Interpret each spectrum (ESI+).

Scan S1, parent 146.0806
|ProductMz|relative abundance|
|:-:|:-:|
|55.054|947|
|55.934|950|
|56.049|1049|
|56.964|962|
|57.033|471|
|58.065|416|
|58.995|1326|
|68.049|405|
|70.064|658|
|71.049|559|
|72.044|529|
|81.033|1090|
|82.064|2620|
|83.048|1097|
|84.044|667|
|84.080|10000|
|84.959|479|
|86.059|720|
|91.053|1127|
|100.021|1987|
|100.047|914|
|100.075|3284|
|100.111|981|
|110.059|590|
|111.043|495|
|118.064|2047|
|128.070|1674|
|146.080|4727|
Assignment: Likely formula C6H11NO3 ([M+H]+, ion C6H12NO3+). Eluted at 110 s.
Peak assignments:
m/z 55.054 C4H7+ loss of C2H5NO3
m/z 56.049 C3H6N+ loss of C3H6O3
m/z 57.033 C3H5O+ loss of C3H7NO2
m/z 58.065 C3H8N+ loss of C3H4O3
m/z 68.049 C4H6N+ loss of C2H6O3
m/z 70.064 C4H8N+ loss of C2H4O3
m/z 71.049 C4H7O+ loss of C2H5NO2
m/z 72.044 C3H6NO+ loss of C3H6O2
m/z 81.033 C5H5O+ loss of CH7NO2
m/z 82.064 C5H8N+ loss of CH2O2 + H2O
m/z 83.048 C5H7O+ loss of CH5NO2
m/z 84.044 C4H6NO+ loss of C2H6O2
m/z 84.080 C5H10N+ loss of CH2O3
m/z 86.059 C4H8NO+ loss of C2H4O2
m/z 100.075 C5H10NO+ loss of CH2O2
m/z 110.059 C6H8NO+ loss of 2 H2O
m/z 111.043 C6H7O2+ loss of H2O + NH3
m/z 128.070 C6H10NO2+ loss of H2O
m/z 146.080 precursor

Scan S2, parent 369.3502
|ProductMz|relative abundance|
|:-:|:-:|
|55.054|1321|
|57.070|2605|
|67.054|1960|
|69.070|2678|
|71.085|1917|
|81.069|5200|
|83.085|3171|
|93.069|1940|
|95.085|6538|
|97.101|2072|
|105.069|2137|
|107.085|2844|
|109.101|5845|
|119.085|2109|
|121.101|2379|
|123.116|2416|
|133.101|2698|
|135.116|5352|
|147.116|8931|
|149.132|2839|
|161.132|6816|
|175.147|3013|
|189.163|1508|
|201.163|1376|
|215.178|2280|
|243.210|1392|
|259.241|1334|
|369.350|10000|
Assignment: Ion formula C27H45+; adduct and structure open. Class: Steroids and steroid derivatives. Eluted at 115 s.
Peak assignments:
m/z 55.054 C4H7+
m/z 57.070 C4H9+
m/z 67.054 C5H7+
m/z 69.070 C5H9+
m/z 71.085 C5H11+
m/z 81.069 C6H9+
m/z 83.085 C6H11+
m/z 93.069 C7H9+
m/z 95.085 C7H11+
m/z 97.101 C7H13+
m/z 105.069 C8H9+
m/z 107.085 C8H11+
m/z 109.101 C8H13+
m/z 119.085 C9H11+
m/z 121.101 C9H13+
m/z 123.116 C9H15+
m/z 133.101 C10H13+
m/z 135.116 C10H15+
m/z 147.116 C11H15+
m/z 149.132 C11H17+
m/z 161.132 C12H17+
m/z 175.147 C13H19+ loss of C14H26
m/z 189.163 C14H21+ loss of C13H24
m/z 201.163 C15H21+ loss of C12H24
m/z 215.178 C16H23+ loss of C11H22
m/z 243.210 C18H27+ loss of C9H18
m/z 259.241 C19H31+ loss of C8H14
m/z 369.350 precursor

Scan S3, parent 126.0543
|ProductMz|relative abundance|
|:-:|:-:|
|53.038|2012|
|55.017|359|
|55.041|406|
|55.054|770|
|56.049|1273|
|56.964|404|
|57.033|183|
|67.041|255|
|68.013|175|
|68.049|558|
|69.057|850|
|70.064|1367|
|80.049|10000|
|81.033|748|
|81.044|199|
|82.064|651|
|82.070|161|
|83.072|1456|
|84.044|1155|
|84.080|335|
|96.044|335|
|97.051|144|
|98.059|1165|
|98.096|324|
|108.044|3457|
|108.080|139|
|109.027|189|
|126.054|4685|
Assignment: Likely formula C6H7NO2 ([M+H]+, ion C6H8NO2+). Eluted at 117 s.
Peak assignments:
m/z 53.038 C4H5+ loss of C2H3NO2
m/z 55.054 C4H7+ loss of C2HNO2
m/z 56.049 C3H6N+ loss of C3H2O2
m/z 68.049 C4H6N+ loss of C2H2O2
m/z 70.064 C4H8N+ loss of C2O2
m/z 80.049 C5H6N+ loss of CH2O2
m/z 81.033 C5H5O+ loss of CH3NO
m/z 82.064 C5H8N+ loss of CO2
m/z 84.044 C4H6NO+ loss of C2H2O
m/z 98.059 C5H8NO+ loss of CO
m/z 108.044 C6H6NO+ loss of H2O
m/z 126.054 precursor
Chance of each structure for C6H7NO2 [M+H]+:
4-Aminocatechol, Nc1ccc(O)c(O)c1 0.12
4-iminocyclohexa-1,5-diene-1,3-diol, N=C1C=CC(O)=CC1O 0.04
3-aminobenzene-1,2-diol, Nc1cccc(O)c1O 0.03
none of these 0.81

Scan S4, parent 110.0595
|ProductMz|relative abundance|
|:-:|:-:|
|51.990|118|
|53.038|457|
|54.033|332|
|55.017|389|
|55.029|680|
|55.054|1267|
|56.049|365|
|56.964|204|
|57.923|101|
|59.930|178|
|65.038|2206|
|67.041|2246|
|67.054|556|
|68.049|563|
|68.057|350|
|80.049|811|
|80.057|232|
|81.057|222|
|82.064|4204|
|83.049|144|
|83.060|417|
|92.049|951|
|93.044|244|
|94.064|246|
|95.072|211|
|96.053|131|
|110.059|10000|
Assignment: Ion formula C6H8NO+; adduct and structure open. Eluted at 111 s.
Peak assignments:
m/z 53.038 C4H5+ loss of C2H3NO
m/z 54.033 C3H4N+ loss of C3H4O
m/z 55.017 C3H3O+ loss of C3H5N
m/z 55.054 C4H7+ loss of C2HNO
m/z 56.049 C3H6N+ loss of C3H2O
m/z 65.038 C5H5+ loss of CH3NO
m/z 67.054 C5H7+ loss of HNCO
m/z 68.049 C4H6N+ loss of C2H2O
m/z 80.049 C5H6N+ loss of CH2O
m/z 82.064 C5H8N+ loss of CO
m/z 92.049 C6H6N+ loss of H2O
m/z 110.059 precursor

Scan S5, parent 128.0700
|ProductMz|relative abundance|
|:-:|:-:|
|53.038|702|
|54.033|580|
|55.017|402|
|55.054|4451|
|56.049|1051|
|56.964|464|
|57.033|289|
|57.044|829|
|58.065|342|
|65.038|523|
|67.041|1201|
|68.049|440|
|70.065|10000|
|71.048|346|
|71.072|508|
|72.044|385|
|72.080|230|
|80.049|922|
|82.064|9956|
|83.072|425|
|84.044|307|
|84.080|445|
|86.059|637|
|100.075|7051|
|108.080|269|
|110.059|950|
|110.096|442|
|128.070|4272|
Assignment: Ion formula C6H10NO2+; adduct and structure open. Eluted at 117 s.
Peak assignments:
m/z 53.038 C4H5+ loss of C2H5NO2
m/z 54.033 C3H4N+ loss of C3H6O2
m/z 55.017 C3H3O+ loss of C3H7NO
m/z 55.054 C4H7+ loss of C2H3NO2
m/z 56.049 C3H6N+ loss of C3H4O2
m/z 65.038 C5H5+ loss of CH5NO2
m/z 68.049 C4H6N+ loss of C2H4O2
m/z 70.065 C4H8N+ loss of C2H2O2
m/z 80.049 C5H6N+ loss of CH4O2
m/z 82.064 C5H8N+ loss of CH2O2
m/z 84.080 C5H10N+ loss of CO2
m/z 86.059 C4H8NO+ loss of C2H2O
m/z 100.075 C5H10NO+ loss of CO
m/z 110.059 C6H8NO+ loss of H2O
m/z 128.070 precursor

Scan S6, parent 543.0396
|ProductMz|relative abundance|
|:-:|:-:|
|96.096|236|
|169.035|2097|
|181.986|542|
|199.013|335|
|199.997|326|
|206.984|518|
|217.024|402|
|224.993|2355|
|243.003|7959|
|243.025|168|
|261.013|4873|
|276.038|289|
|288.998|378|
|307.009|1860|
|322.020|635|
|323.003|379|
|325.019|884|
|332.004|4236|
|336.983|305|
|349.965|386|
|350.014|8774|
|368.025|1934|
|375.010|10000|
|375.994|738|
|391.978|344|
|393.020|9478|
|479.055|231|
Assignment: No confident match or formula. Eluted at 108 s.

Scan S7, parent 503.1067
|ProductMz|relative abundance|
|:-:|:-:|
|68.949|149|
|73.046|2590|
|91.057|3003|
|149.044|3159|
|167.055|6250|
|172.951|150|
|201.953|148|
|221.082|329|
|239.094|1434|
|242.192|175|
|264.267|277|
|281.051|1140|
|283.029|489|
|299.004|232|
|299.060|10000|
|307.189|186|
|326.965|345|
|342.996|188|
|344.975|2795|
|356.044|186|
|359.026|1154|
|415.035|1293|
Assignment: Unknown. Eluted at 110 s.

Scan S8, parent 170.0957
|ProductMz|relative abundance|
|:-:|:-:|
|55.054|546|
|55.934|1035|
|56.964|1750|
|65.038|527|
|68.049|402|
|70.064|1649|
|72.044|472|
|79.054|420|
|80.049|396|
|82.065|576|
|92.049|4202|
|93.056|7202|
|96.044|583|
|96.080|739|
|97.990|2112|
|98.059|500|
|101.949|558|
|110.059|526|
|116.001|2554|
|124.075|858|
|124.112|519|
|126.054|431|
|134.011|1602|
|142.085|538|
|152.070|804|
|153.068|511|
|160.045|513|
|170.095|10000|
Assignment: Ion formula C12H12N+; adduct and structure open. Eluted at 118 s.
Peak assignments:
m/z 55.054 C4H7+ loss of C8H5N
m/z 65.038 C5H5+ loss of C7H7N
m/z 68.049 C4H6N+ loss of C8H6
m/z 70.064 C4H8N+ loss of C8H4
m/z 79.054 C6H7+ loss of C6H5N
m/z 80.049 C5H6N+ loss of C7H6
m/z 82.065 C5H8N+ loss of C7H4
m/z 92.049 C6H6N+ loss of C6H6
m/z 93.056 C6H7N+•
m/z 153.068 C12H9+ loss of NH3
m/z 170.095 precursor

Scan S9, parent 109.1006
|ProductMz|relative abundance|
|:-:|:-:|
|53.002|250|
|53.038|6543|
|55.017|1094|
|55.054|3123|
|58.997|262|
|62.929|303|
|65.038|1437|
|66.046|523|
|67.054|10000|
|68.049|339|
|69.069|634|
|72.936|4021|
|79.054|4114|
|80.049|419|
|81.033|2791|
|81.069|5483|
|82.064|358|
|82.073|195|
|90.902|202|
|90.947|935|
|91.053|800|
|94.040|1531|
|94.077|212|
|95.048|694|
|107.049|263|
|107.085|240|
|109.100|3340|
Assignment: Ion formula C8H13+; adduct and structure open. Eluted at 117 s.
Peak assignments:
m/z 53.038 C4H5+ loss of C4H8
m/z 55.054 C4H7+ loss of C4H6
m/z 65.038 C5H5+ loss of C3H8
m/z 67.054 C5H7+ loss of C3H6
m/z 69.069 C5H9+ loss of C3H4
m/z 79.054 C6H7+ loss of C2H6
m/z 81.069 C6H9+ loss of C2H4
m/z 109.100 precursor

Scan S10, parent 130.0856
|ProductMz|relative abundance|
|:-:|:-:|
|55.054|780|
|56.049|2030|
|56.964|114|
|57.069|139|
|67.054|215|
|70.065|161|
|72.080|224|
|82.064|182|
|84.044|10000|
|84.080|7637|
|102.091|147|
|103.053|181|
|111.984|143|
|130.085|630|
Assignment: Ion formula C6H12NO2+; adduct and structure open. May be an in-source fragment. Eluted at 110 s.
Peak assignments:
m/z 55.054 C4H7+ loss of C2H5NO2
m/z 56.049 C3H6N+ loss of C3H6O2
m/z 84.044 C4H6NO+ loss of C2H6O
m/z 84.080 C5H10N+ loss of CH2O2
m/z 130.085 precursor

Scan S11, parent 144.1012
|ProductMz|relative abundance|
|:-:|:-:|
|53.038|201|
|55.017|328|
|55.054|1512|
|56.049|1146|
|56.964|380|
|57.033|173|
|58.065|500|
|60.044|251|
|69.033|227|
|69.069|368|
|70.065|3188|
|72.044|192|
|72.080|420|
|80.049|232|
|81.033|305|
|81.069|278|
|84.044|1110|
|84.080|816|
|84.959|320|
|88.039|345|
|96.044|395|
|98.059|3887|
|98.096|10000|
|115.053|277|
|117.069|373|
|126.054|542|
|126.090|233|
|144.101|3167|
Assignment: Ion formula C7H14NO2+; adduct and structure open. Eluted at 111 s.
Peak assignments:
m/z 55.054 C4H7+ loss of C3H7NO2
m/z 56.049 C3H6N+ loss of C4H8O2
m/z 58.065 C3H8N+ loss of C4H6O2
m/z 70.065 C4H8N+ loss of C3H6O2
m/z 72.080 C4H10N+ loss of C3H4O2
m/z 84.044 C4H6NO+ loss of C3H8O
m/z 84.080 C5H10N+ loss of C2H4O2
m/z 98.059 C5H8NO+ loss of C2H6O
m/z 98.096 C6H12N+ loss of CH2O2
m/z 144.101 precursor

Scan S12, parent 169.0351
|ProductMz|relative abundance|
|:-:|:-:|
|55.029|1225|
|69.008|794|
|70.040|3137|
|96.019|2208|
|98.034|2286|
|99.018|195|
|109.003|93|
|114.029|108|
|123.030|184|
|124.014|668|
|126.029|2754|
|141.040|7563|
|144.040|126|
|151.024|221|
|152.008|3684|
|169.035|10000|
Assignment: Level 2: Uric acid | C5H4N4O3 | [M+H]+ | O=c1[nH]c(=O)c2[nH]c(=O)[nH]c2[nH]1. (Organoheterocyclic compounds > Imidazopyrimidines). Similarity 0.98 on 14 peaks. May be an in-source fragment of S6. Eluted at 108 s.
Peak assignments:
m/z 55.029 C2H3N2+ loss of C3H2N2O3
m/z 69.008 C2HN2O+ loss of C3H4N2O2
m/z 96.019 C3H2N3O+ loss of C2H3NO2
m/z 98.034 C3H4N3O+ loss of C2HNO2
m/z 99.018 C3H3N2O2+ loss of C2H2N2O
m/z 109.003 C4HN2O2+ loss of CH4N2O
m/z 123.030 C4H3N4O+ loss of CH2O2
m/z 124.014 C4H2N3O2+ loss of CH3NO
m/z 126.029 C4H4N3O2+ loss of HNCO
m/z 141.040 C4H5N4O2+ loss of CO
m/z 151.024 C5H3N4O2+ loss of H2O
m/z 169.035 precursor

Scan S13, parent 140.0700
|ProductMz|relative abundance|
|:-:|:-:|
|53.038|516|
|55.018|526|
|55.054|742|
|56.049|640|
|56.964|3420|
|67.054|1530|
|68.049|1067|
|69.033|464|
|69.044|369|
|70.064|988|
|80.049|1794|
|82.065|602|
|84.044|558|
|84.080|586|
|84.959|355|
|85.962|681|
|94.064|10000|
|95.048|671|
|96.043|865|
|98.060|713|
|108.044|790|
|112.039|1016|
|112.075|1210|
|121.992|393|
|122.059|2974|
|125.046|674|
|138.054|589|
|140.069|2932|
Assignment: Ion formula C7H10NO2+; adduct and structure open. Eluted at 114 s.
Peak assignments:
m/z 53.038 C4H5+ loss of C3H5NO2
m/z 55.018 C3H3O+ loss of C4H7NO
m/z 55.054 C4H7+ loss of C3H3NO2
m/z 56.049 C3H6N+ loss of C4H4O2
m/z 67.054 C5H7+ loss of C2H3NO2
m/z 68.049 C4H6N+ loss of C3H4O2
m/z 69.033 C4H5O+ loss of C3H5NO
m/z 70.064 C4H8N+ loss of C3H2O2
m/z 80.049 C5H6N+ loss of C2H4O2
m/z 82.065 C5H8N+ loss of C2H2O2
m/z 84.044 C4H6NO+ loss of C3H4O
m/z 84.080 C5H10N+ loss of C2O2
m/z 94.064 C6H8N+ loss of CH2O2
m/z 95.048 C6H7O+ loss of CH3NO
m/z 96.043 C5H6NO+ loss of C2H4O
m/z 98.060 C5H8NO+ loss of C2H2O
m/z 108.044 C6H6NO+ loss of CH4O
m/z 112.039 C5H6NO2+ loss of C2H4
m/z 112.075 C6H10NO+ loss of CO
m/z 122.059 C7H8NO+ loss of H2O
m/z 140.069 precursor
Chance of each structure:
deferiprone, Cc1c(O)c(=O)ccn1C as [M+H]+ 0.07
5-(hydroxymethyl)-1-methylpyrrole-2-carbaldehyde, Cn1c(C=O)ccc1CO as [M+H]+ 0.06
1,4-dimethylpyridin-1-ium-2,3-diol, Cc1cc[n+](C)c(O)c1O as [M+H]+ 0.03
none of these 0.84

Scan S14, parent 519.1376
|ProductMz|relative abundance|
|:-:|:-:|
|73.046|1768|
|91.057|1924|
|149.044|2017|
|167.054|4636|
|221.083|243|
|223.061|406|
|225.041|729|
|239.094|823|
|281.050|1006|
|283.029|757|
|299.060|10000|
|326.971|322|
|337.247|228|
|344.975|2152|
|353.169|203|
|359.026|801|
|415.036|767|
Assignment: Unassigned. Eluted at 113 s.

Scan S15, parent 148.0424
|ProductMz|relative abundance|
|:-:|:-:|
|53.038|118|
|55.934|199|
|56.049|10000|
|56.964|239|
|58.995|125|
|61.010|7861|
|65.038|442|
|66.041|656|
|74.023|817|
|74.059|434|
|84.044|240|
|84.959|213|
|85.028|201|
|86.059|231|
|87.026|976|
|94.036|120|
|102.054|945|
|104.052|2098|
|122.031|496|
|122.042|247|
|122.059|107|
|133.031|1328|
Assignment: Ion formula C5H10NO2S+; adduct and structure open. Eluted at 109 s.
Peak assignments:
m/z 56.049 C3H6N+ loss of C2H4O2S
m/z 61.010 C2H5S+ loss of C3H5NO2
m/z 65.038 C5H5+ loss of H5NO2S
m/z 74.023 C2H4NO2+ loss of C3H6S
m/z 74.059 C3H8NO+ loss of C2H2OS
m/z 87.026 C4H7S+ loss of CH3NO2
m/z 102.054 C4H8NO2+ loss of CH2S
m/z 104.052 C4H10NS+ loss of CO2
Chance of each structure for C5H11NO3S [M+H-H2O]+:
Methionine sulfoxide, C[S+]([O-])CCC(N)C(=O)O 0.11
[(1S)-1-carboxy-3-methylsulfanylpropyl]-oxidoazanium, CSCCC([NH2+][O-])C(=O)O 0.06
2-amino-4-methylsulfanylbutaneperoxoic acid, CSCCC(N)C(=O)OO 0.06
none of these 0.77

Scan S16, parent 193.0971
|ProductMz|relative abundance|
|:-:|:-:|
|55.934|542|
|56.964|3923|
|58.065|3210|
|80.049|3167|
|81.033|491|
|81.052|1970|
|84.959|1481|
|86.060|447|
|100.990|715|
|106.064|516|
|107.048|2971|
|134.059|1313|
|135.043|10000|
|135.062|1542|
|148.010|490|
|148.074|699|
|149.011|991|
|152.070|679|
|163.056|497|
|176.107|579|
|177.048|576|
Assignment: Ion formula C10H13N2O2+; adduct and structure open. Eluted at 109 s.
Peak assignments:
m/z 58.065 C3H8N+ loss of C7H5NO2
m/z 80.049 C5H6N+ loss of C5H7NO2
m/z 81.033 C5H5O+ loss of C5H8N2O
m/z 86.060 C4H8NO+ loss of C6H5NO
m/z 106.064 C7H8N+ loss of C3H5NO2
m/z 107.048 C7H7O+ loss of C3H6N2O
m/z 134.059 C8H8NO+ loss of C2H5NO
m/z 135.043 C8H7O2+ loss of C2H6N2
m/z 148.074 C9H10NO+ loss of CH3NO
m/z 152.070 C8H10NO2+ loss of C2H3N

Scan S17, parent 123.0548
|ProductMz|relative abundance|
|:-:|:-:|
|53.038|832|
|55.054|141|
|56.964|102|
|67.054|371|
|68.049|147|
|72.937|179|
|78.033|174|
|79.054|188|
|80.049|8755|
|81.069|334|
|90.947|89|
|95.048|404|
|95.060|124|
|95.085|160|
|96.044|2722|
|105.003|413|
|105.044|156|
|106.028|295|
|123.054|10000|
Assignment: Level 2: Nicotinamide | C6H6N2O | [M+H]+ | NC(=O)c1cccnc1. Class: Pyridines and derivatives. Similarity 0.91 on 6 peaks. Eluted at 110 s.
Peak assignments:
m/z 53.038 C4H5+ loss of C2H2N2O
m/z 68.049 C4H6N+ loss of C2HNO
m/z 78.033 C5H4N+ loss of CH3NO
m/z 80.049 C5H6N+ loss of HNCO
m/z 96.044 C5H6NO+ loss of HCN
m/z 105.044 C6H5N2+ loss of H2O
m/z 106.028 C6H4NO+ loss of NH3
m/z 123.054 precursor

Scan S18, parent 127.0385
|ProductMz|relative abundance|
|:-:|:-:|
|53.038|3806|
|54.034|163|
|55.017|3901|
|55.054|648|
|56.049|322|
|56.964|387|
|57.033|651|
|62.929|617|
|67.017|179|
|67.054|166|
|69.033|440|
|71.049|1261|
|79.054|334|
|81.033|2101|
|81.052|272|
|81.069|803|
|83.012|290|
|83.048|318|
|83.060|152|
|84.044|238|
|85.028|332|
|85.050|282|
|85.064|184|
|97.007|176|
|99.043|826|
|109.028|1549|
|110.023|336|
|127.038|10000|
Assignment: Ion formula C6H7O3+; adduct and structure open. Eluted at 114 s.
Peak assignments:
m/z 53.038 C4H5+ loss of C2H2O3
m/z 55.017 C3H3O+ loss of C3H4O2
m/z 55.054 C4H7+ loss of C2O3
m/z 57.033 C3H5O+ loss of C3H2O2
m/z 67.017 C4H3O+ loss of C2H4O2
m/z 69.033 C4H5O+ loss of C2H2O2
m/z 71.049 C4H7O+ loss of C2O2
m/z 81.033 C5H5O+ loss of CH2O2
m/z 83.012 C4H3O2+ loss of C2H4O
m/z 83.048 C5H7O+ loss of CO2
m/z 85.028 C4H5O2+ loss of C2H2O
m/z 99.043 C5H7O2+ loss of CO
m/z 109.028 C6H5O2+ loss of H2O
m/z 127.038 precursor

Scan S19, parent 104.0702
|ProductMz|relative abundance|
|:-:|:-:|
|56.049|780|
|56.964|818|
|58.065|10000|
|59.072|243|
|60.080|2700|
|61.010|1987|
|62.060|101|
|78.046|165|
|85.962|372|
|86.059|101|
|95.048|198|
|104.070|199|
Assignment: Likely formula C4H9NO2 ([M+H]+, ion C4H10NO2+). Class: Carboxylic acids and derivatives. Eluted at 114 s.
Peak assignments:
m/z 56.049 C3H6N+ loss of CH4O2
m/z 58.065 C3H8N+ loss of CH2O2
m/z 60.080 C3H10N+ loss of CO2
m/z 104.070 precursor
Chance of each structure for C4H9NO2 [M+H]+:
2-aminobutyric acid, CCC(N)C(=O)O 0.10
N-Ethylglycine, CCNCC(=O)O 0.03
Dimethylglycine, CN(C)CC(=O)O 0.03
none of these 0.84

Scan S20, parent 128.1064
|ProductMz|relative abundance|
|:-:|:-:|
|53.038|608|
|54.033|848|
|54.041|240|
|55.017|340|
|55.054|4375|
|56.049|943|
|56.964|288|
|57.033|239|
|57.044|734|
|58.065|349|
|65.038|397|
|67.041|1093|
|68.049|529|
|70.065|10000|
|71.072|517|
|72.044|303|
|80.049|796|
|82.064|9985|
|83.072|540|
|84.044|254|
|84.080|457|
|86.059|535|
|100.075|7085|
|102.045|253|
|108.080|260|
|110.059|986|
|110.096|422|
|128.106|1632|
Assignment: Ion formula C7H14NO+; adduct and structure open. Eluted at 112 s.
Peak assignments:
m/z 53.038 C4H5+ loss of C3H9NO
m/z 54.033 C3H4N+ loss of C4H10O
m/z 55.054 C4H7+ loss of C3H7NO
m/z 56.049 C3H6N+ loss of C4H8O
m/z 68.049 C4H6N+ loss of C3H8O
m/z 70.065 C4H8N+ loss of C3H6O
m/z 80.049 C5H6N+ loss of C2H8O
m/z 82.064 C5H8N+ loss of C2H6O
m/z 84.080 C5H10N+ loss of C2H4O
m/z 86.059 C4H8NO+ loss of C3H6
m/z 100.075 C5H10NO+ loss of C2H4
m/z 110.096 C7H12N+ loss of H2O
m/z 128.106 precursor

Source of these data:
Sample origin: Homo sapiens
Mass spectrometer: Orbitrap Fusion Lumos
Preparation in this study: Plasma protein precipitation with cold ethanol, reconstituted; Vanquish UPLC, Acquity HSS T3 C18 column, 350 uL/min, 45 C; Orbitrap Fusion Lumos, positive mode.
Method: C18 HSS T3, positive mode
Extract: cold ethanol protein precipitation
Material: plasma (NIST RM 8231 suite)
Group: suite 2 material B
Data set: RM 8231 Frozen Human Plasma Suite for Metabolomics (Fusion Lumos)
